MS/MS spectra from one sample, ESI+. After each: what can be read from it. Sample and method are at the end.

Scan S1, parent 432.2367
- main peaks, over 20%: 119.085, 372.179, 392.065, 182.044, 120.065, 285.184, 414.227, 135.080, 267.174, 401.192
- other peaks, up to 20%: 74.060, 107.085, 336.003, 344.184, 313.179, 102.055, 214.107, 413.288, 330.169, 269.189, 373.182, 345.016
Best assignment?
Likely formula C24H33NO6 ([M+H]+, ion C24H34NO6+). (p = 0.92). RT = 5.5 min.
Peak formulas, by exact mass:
74.060: C3H8NO+
102.055: C4H8NO2+
107.085: C8H11+
119.085: C9H11+
120.065: C4H10NO3+
135.080: C9H11O+
182.044: C8H8NO4+
214.107: C10H16NO4+
267.174: C19H23O+ (loss of C5H11NO5)
269.189: C19H25O+ (loss of C5H9NO5)
285.184: C19H25O2+ (loss of C5H9NO4)
313.179: C20H25O3+ (loss of C4H9NO3)
330.169: C19H24NO4+ (loss of C5H10O2)
344.184: C20H26NO4+ (loss of C4H8O2)
372.179: C21H26NO5+ (loss of C3H8O)
414.227: C24H32NO5+ (loss of H2O)

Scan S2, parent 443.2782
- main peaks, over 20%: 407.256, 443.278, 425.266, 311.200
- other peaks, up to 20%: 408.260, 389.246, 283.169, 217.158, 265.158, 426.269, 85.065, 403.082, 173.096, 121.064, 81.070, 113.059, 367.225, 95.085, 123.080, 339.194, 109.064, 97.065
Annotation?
The ion is C27H39O5+. (p = 1.00). RT = 5.5 min.
Peak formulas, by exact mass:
81.070: C6H9+
85.065: C5H9O+
95.085: C7H11+
97.065: C6H9O+
109.064: C7H9O+
113.059: C6H9O2+
121.064: C8H9O+
123.080: C8H11O+
173.096: C12H13O+
217.158: C15H21O+
265.158: C19H21O+ (loss of C8H18O4)
283.169: C19H23O2+ (loss of C8H16O3)
311.200: C21H27O2+ (loss of C6H12O3)
339.194: C22H27O3+ (loss of C5H12O2)
367.225: C24H31O3+ (loss of C3H8O2)
389.246: C27H33O2+ (loss of 3 H2O)
407.256: C27H35O3+ (loss of 2 H2O)
425.266: C27H37O4+ (loss of H2O)
443.278: C27H39O5+ (precursor)

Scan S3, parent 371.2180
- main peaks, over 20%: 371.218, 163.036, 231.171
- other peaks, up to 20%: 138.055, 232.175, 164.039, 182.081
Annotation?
Likely formula C21H32O4 ([M+Na]+, ion C21H32NaO4+). (p = 0.91). RT = 5.5 min.
Peak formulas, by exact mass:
163.036: C7H8NaO3+
231.171: C14H24NaO+ (loss of C7H8O3)
371.218: C21H32NaO4+ (precursor)
Structure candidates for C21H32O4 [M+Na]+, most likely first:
ACTG toxin B, CC(C)=CCC=C(C)C1CCC(C)(O)C1CC1=C(O)CCC(O)C1=O: 0.06
CC(C)=CCCC(C)C1(O)CCC2(C)OC3=C(CC21)C(=O)C(O)CC3: 0.06
Tricycloalternarene I, CC(C)=CCCC(C)(O)C1CCC2(C)OC3=C(CC12)C(=O)C(O)CC3: 0.04
other: 0.84

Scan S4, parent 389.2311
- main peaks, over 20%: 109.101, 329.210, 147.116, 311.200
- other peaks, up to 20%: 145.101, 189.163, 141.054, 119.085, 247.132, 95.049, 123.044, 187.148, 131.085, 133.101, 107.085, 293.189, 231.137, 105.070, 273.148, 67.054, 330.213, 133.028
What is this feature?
The ion is C23H33O5+. Class: Prenol lipids. (p = 1.00). RT = 5.5 min.
Peak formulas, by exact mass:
67.054: C5H7+
95.049: C6H7O+
105.070: C8H9+
107.085: C8H11+
109.101: C8H13+
119.085: C9H11+
123.044: C7H7O2+
131.085: C10H11+
133.028: C8H5O2+
133.101: C10H13+
141.054: C7H9O3+
145.101: C11H13+
147.116: C11H15+
187.148: C14H19+
189.163: C14H21+
231.137: C15H19O2+ (loss of C8H14O3)
247.132: C15H19O3+ (loss of C8H14O2)
273.148: C17H21O3+ (loss of C6H12O2)
293.189: C21H25O+ (loss of C2H8O4)
311.200: C21H27O2+ (loss of C2H6O3)
329.210: C21H29O3+ (loss of C2H4O2)

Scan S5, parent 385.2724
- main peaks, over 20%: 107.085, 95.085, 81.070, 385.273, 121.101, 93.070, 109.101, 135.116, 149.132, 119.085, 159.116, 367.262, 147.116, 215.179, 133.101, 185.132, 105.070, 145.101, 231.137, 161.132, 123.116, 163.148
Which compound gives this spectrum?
Neutral formula C25H38O4 ([M+H-H2O]+); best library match terpestacin, SMILES CC1=CCC2(C)C(=O)C(O)=C(C(C)CO)C2CC=C(C)C(O)CCC(C)=CCC1. (Organic oxygen compounds > Organooxygen compounds). RT = 5.6 min.
Peak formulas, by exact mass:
81.070: C6H9+
93.070: C7H9+
95.085: C7H11+
105.070: C8H9+
107.085: C8H11+
109.101: C8H13+
119.085: C9H11+
121.101: C9H13+
123.116: C9H15+
133.101: C10H13+
135.116: C10H15+
145.101: C11H13+
147.116: C11H15+
149.132: C11H17+
159.116: C12H15+
161.132: C12H17+
163.148: C12H19+
185.132: C14H17+
215.179: C16H23+ (loss of C9H14O3)
231.137: C15H19O2+ (loss of C10H18O)
367.262: C25H35O2+ (loss of H2O)
385.273: C25H37O3+ (precursor)

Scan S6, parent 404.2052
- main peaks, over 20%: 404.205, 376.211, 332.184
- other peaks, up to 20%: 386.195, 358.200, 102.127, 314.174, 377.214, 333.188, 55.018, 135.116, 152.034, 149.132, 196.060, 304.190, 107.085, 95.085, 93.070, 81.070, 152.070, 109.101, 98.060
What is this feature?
Likely formula C22H29NO6 ([M+H]+, ion C22H30NO6+). (p = 0.95). RT = 5.6 min.
Peak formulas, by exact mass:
55.018: C3H3O+
81.070: C6H9+
93.070: C7H9+
95.085: C7H11+
98.060: C5H8NO+
102.127: C6H16N+
107.085: C8H11+
109.101: C8H13+
135.116: C10H15+
149.132: C11H17+
152.034: C7H6NO3+
152.070: C8H10NO2+
196.060: C9H10NO4+
304.190: C18H26NO3+ (loss of C4H4O3)
314.174: C19H24NO3+ (loss of C3H6O3)
332.184: C19H26NO4+ (loss of C3H4O2)
358.200: C21H28NO4+ (loss of CH2O2)
376.211: C21H30NO5+ (loss of CO)
386.195: C22H28NO5+ (loss of H2O)
404.205: C22H30NO6+ (precursor)

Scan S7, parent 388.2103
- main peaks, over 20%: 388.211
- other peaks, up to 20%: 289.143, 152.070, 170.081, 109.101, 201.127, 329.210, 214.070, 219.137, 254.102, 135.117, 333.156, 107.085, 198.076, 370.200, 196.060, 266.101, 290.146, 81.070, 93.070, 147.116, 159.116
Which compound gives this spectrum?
The ion is C22H30NO5+. (p = 0.99). RT = 5.6 min.
Peak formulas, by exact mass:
81.070: C6H9+
93.070: C7H9+
107.085: C8H11+
109.101: C8H13+
135.117: C10H15+
147.116: C11H15+
152.070: C8H10NO2+
159.116: C12H15+
170.081: C8H12NO3+
196.060: C9H10NO4+ (loss of C13H20O)
198.076: C9H12NO4+ (loss of C13H18O)
201.127: C14H17O+ (loss of C8H13NO4)
214.070: C9H12NO5+ (loss of C13H18)
219.137: C14H19O2+ (loss of C8H11NO3)
254.102: C12H16NO5+ (loss of C10H14)
266.101: C13H16NO5+ (loss of C9H14)
289.143: C17H21O4+ (loss of C5H9NO)
329.210: C21H29O3+ (loss of CHNO2)
333.156: C18H23NO5+•
370.200: C22H28NO4+ (loss of H2O)
388.211: C22H30NO5+ (precursor)

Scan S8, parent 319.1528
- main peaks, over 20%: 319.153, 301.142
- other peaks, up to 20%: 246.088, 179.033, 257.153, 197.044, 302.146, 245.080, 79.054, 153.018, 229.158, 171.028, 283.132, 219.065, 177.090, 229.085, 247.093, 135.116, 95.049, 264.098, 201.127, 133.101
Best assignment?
The ion is C18H23O5+. (p = 0.99). RT = 5.6 min.
Peak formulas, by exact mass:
79.054: C6H7+
153.018: C7H5O4+ (loss of C11H18O)
171.028: C7H7O5+ (loss of C11H16)
179.033: C9H7O4+ (loss of C9H16O)
197.044: C9H9O5+ (loss of C9H14)
229.158: C16H21O+ (loss of C2H2O4)
245.080: C14H13O4+ (loss of C4H10O)
246.088: C14H14O4+•
257.153: C17H21O2+ (loss of CH2O3)
283.132: C18H19O3+ (loss of 2 H2O)
301.142: C18H21O4+ (loss of H2O)
319.153: C18H23O5+ (precursor)

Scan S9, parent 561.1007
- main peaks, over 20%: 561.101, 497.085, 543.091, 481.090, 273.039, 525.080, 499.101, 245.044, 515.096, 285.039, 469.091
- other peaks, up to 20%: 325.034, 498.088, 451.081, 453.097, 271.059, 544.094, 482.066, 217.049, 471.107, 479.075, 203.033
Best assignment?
The ion is C29H21O12+. (p = 0.99). RT = 5.6 min.
Peak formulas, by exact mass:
203.033: C11H7O4+
217.049: C12H9O4+
245.044: C13H9O5+
271.059: C15H11O5+
273.039: C14H9O6+
285.039: C15H9O6+
325.034: C17H9O7+
451.081: C27H15O7+ (loss of C2H6O5)
453.097: C27H17O7+ (loss of C2H4O5)
469.091: C27H17O8+ (loss of C2H4O4)
471.107: C27H19O8+ (loss of C2H2O4)
479.075: C28H15O8+ (loss of CH6O4)
481.090: C28H17O8+ (loss of CH4O4)
497.085: C28H17O9+ (loss of CH2O2 + H2O)
499.101: C28H19O9+ (loss of CH2O3)
515.096: C28H19O10+ (loss of CH2O2)
525.080: C29H17O10+ (loss of 2 H2O)
543.091: C29H19O11+ (loss of H2O)
561.101: C29H21O12+ (precursor)

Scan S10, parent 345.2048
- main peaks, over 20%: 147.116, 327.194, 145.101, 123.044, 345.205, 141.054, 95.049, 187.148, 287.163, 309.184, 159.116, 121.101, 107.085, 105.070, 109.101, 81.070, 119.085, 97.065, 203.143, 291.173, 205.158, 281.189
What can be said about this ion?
The ion is C21H29O4+. (p = 1.00). RT = 5.7 min.
Peak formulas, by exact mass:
81.070: C6H9+
95.049: C6H7O+
97.065: C6H9O+
105.070: C8H9+
107.085: C8H11+
109.101: C8H13+
119.085: C9H11+
121.101: C9H13+
123.044: C7H7O2+
141.054: C7H9O3+
145.101: C11H13+
147.116: C11H15+ (loss of C10H14O4)
159.116: C12H15+ (loss of C9H14O4)
187.148: C14H19+ (loss of C7H10O4)
203.143: C14H19O+ (loss of C7H10O3)
205.158: C14H21O+ (loss of C7H8O3)
281.189: C20H25O+ (loss of CH2O2 + H2O)
287.163: C18H23O3+ (loss of C3H6O)
291.173: C21H23O+ (loss of 3 H2O)
309.184: C21H25O2+ (loss of 2 H2O)
327.194: C21H27O3+ (loss of H2O)
345.205: C21H29O4+ (precursor)

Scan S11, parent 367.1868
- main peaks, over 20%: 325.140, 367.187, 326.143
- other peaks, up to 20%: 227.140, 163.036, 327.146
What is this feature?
Likely formula C21H28O4 ([M+Na]+, ion C21H28NaO4+). (p = 0.97). RT = 5.7 min.
Peak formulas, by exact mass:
163.036: C7H8NaO3+
227.140: C14H20NaO+ (loss of C7H8O3)
325.140: C18H22NaO4+ (loss of C3H6)
367.187: C21H28NaO4+ (precursor)

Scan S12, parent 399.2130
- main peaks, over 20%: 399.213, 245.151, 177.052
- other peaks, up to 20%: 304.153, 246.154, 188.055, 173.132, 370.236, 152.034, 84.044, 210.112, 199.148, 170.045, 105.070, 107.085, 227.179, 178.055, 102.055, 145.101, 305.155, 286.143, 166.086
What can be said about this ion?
Likely formula C22H32O5 ([M+Na]+, ion C22H32NaO5+). (p = 0.94). RT = 5.7 min.
Peak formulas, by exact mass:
105.070: C8H9+
107.085: C8H11+
173.132: C13H17+
177.052: C8H10NaO3+
199.148: C15H19+
227.179: C17H23+ (loss of C5H9NaO5)
245.151: C14H22NaO2+ (loss of C8H10O3)
399.213: C22H32NaO5+ (precursor)

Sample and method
Species: Alternaria
Instrument: Q Exactive
Study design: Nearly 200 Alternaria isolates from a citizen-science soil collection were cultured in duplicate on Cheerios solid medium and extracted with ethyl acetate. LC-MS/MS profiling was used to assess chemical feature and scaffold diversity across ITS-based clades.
Extract: ethyl acetate
Time: 3 weeks
Material: fungal culture extract
Method: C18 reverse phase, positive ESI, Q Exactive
Title: Chemical and Genetic Fungal Diversity
Accession: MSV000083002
